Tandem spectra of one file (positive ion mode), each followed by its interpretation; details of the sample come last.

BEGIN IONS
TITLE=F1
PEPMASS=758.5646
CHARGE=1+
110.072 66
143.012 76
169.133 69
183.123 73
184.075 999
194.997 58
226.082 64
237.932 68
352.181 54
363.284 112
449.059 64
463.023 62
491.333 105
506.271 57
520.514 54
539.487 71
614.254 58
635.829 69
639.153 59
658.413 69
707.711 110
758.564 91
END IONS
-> Lipid: PC 34:2 (C42H80NO8P, [M+H]+). Elutes at 346 s.

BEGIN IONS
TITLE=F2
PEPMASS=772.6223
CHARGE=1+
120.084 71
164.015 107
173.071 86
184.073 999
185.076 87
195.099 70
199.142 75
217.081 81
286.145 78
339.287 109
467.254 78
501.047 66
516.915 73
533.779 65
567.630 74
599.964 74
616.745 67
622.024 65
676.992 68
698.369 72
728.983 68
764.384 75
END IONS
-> ether phosphatidylcholine; PC O-36:2; C44H86NO7P; [M+H]+. Elutes at 374 s.

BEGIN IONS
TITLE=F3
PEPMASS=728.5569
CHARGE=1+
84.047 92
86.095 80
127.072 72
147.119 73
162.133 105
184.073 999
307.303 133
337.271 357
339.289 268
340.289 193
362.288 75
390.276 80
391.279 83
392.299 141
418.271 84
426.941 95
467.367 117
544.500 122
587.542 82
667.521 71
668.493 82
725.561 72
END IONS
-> Ion formula probably C41H79NO7P+. Class: Glycerophospholipids. Confidence 0.74. Elutes at 436 s.

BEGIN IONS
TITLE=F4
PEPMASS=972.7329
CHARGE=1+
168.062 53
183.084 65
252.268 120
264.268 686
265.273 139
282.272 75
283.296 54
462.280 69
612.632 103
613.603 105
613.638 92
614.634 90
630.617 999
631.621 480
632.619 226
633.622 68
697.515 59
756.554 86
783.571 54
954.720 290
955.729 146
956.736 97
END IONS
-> Likely formula C54H101NO13 ([M+H]+, ion C54H102NO13+). Class: Sphingolipids. Confidence 0.94. Elutes at 491 s.

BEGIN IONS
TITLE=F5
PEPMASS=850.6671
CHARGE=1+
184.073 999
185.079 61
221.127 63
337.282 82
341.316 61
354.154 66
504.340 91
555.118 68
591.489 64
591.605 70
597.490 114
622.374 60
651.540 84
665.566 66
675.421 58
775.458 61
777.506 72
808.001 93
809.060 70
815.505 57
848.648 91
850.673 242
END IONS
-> ether phosphatidylcholine; PC O-42:5; C50H92NO7P; [M+H]+. Elutes at 500 s.

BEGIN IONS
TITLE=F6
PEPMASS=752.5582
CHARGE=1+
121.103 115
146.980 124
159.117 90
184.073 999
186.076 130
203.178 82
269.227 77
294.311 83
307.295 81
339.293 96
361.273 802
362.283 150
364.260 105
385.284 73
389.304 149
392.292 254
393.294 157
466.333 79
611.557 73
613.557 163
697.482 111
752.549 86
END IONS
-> Composition C43H79NO7P+; not identified further. Class: Glycerophospholipids. Confidence 0.99. Elutes at 502 s.

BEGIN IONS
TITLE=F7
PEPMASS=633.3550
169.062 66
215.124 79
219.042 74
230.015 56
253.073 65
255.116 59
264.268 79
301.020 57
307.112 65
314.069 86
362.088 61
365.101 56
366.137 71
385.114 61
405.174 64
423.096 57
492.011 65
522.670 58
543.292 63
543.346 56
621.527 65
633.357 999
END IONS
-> Not annotated. Elutes at 503 s.

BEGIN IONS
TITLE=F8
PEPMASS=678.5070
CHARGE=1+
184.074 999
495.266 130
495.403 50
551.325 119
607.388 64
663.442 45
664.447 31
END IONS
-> Lipid: PC 28:0 (C36H72NO8P, [M+H]+). Elutes at 509 s.

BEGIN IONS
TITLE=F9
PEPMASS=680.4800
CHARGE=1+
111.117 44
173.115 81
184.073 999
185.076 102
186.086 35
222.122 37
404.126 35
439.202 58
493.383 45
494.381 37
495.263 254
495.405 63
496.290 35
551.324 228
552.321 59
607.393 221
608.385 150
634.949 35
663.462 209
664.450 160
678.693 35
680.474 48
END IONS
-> Composition C42H67NO4P+; not identified further. Confidence 0.91. Elutes at 511 s.

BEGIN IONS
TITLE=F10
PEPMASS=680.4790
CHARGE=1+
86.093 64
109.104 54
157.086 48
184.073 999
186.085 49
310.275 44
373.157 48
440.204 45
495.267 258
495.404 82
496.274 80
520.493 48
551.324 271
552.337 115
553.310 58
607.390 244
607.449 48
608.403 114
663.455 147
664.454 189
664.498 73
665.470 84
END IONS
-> Composition C42H67NO4P+; not identified further. Confidence 0.91. Elutes at 513 s.

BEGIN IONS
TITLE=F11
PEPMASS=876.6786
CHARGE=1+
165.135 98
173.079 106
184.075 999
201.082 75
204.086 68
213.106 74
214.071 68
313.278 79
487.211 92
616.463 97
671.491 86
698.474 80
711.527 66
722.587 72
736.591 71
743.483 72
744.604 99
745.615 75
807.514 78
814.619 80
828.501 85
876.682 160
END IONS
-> Lipid: PC O-44:6 (C52H94NO7P, [M+H]+). Sum composition; the individual chains are not resolved. Elutes at 519 s.

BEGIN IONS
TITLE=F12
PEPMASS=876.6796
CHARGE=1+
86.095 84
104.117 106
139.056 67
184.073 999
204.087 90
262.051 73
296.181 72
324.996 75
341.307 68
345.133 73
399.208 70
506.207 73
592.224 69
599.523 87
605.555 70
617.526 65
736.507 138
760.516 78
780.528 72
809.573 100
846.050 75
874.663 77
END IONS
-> [M+H]+ of PC O-44:6, C52H94NO7P (rule-based lipid annotation). Elutes at 520 s.

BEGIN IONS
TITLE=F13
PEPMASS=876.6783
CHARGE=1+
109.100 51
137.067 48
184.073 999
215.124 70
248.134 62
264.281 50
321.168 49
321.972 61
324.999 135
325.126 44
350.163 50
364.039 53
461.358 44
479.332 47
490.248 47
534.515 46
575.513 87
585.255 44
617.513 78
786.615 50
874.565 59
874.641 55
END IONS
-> ether phosphatidylcholine; PC O-44:6; C52H94NO7P; [M+H]+. Elutes at 523 s.

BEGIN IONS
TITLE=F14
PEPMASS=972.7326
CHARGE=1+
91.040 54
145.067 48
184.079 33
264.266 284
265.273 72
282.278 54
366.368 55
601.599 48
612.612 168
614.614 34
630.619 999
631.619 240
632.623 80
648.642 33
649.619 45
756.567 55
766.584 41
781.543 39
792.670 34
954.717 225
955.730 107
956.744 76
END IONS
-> Likely formula C54H101NO13 ([M+H]+, ion C54H102NO13+). Class: Sphingolipids. Confidence 0.94. Elutes at 524 s.

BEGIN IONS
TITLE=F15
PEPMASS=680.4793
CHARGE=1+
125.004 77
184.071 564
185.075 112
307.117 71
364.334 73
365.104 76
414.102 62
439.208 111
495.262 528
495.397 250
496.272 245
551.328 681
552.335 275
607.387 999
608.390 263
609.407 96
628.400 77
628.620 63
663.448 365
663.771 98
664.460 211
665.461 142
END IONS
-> Composition C42H67NO4P+; not identified further. Confidence 0.91. Elutes at 530 s.

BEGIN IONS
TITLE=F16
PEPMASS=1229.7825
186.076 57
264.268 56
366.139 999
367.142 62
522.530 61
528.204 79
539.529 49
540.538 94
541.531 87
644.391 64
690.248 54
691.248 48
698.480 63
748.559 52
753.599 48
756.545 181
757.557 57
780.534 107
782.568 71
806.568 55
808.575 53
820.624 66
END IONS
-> No annotation. Elutes at 530 s.

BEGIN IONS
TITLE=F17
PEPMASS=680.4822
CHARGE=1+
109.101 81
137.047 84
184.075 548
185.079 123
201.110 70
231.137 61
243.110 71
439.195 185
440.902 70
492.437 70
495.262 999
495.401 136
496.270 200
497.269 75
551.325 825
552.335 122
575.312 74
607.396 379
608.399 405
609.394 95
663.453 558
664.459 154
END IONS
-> Composition C42H67NO4P+; not identified further. Confidence 0.91. Elutes at 531 s.

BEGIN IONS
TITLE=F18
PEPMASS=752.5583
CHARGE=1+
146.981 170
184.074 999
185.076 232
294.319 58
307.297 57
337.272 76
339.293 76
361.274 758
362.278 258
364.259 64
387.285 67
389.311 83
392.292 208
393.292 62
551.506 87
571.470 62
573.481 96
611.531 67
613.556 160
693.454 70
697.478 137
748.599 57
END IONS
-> Composition C43H79NO7P+; not identified further. Class: Glycerophospholipids. Confidence 0.99. Elutes at 532 s.

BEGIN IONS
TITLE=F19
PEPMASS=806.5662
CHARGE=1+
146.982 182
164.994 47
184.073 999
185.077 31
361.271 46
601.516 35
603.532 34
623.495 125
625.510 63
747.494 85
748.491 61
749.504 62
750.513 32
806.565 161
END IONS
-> Likely formula C46H80NO8P ([M+H]+, ion C46H81NO8P+). Class: Glycerophospholipids. Confidence 0.93. Elutes at 535 s.

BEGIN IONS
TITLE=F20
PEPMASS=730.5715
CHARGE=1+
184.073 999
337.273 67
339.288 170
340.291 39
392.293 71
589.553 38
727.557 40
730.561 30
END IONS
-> Composition C41H81NO7P+; not identified further. Class: Glycerophospholipids. Confidence 0.91. Elutes at 554 s.

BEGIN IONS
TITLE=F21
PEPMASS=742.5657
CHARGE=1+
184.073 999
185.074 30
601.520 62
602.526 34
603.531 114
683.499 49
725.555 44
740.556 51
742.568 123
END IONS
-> Likely formula C42H80NO7P ([M+H]+, ion C42H81NO7P+). Class: Glycerophospholipids. Confidence 0.92. Elutes at 554 s.

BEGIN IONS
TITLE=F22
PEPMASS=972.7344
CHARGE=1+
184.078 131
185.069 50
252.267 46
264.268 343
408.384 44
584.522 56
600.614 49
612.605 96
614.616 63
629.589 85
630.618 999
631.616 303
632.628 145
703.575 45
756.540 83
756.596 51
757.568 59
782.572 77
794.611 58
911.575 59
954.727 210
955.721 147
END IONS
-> Likely formula C54H101NO13 ([M+H]+, ion C54H102NO13+). Class: Sphingolipids. Confidence 0.94. Elutes at 554 s.

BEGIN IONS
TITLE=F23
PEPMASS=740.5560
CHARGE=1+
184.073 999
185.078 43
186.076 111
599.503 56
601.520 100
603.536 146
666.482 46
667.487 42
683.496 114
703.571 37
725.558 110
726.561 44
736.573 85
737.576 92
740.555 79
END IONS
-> ether phosphatidylcholine; PC O-34:4; C42H78NO7P; [M+H]+. Sum composition; the individual chains are not resolved. Elutes at 554 s.

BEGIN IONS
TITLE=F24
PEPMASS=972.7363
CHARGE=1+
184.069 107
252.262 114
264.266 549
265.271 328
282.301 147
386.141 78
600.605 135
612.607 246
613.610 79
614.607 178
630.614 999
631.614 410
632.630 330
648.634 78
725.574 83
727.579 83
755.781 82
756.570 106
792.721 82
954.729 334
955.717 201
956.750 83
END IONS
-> Likely formula C54H101NO13 ([M+H]+, ion C54H102NO13+). Class: Sphingolipids. Confidence 0.93. Elutes at 555 s.

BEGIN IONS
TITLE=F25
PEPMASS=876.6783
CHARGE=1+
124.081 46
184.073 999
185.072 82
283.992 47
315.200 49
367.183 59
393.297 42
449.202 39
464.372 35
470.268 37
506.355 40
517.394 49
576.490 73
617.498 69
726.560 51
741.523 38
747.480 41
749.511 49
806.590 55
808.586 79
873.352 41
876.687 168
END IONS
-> Lipid: PC O-44:6 (C52H94NO7P, [M+H]+). Elutes at 555 s.

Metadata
Organism or sample type: Homo sapiens
Acquired on: maXis
This injection: blank injection
Study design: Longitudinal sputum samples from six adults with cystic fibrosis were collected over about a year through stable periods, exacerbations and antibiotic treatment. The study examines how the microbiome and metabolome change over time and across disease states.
Material: sputum
Extract: ethyl acetate and methanol
Method: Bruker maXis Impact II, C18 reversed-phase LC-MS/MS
Clinical group: cystic fibrosis
Data set: Longitudinal CF Sputum Samples
Tags: Cystic Fibrosis
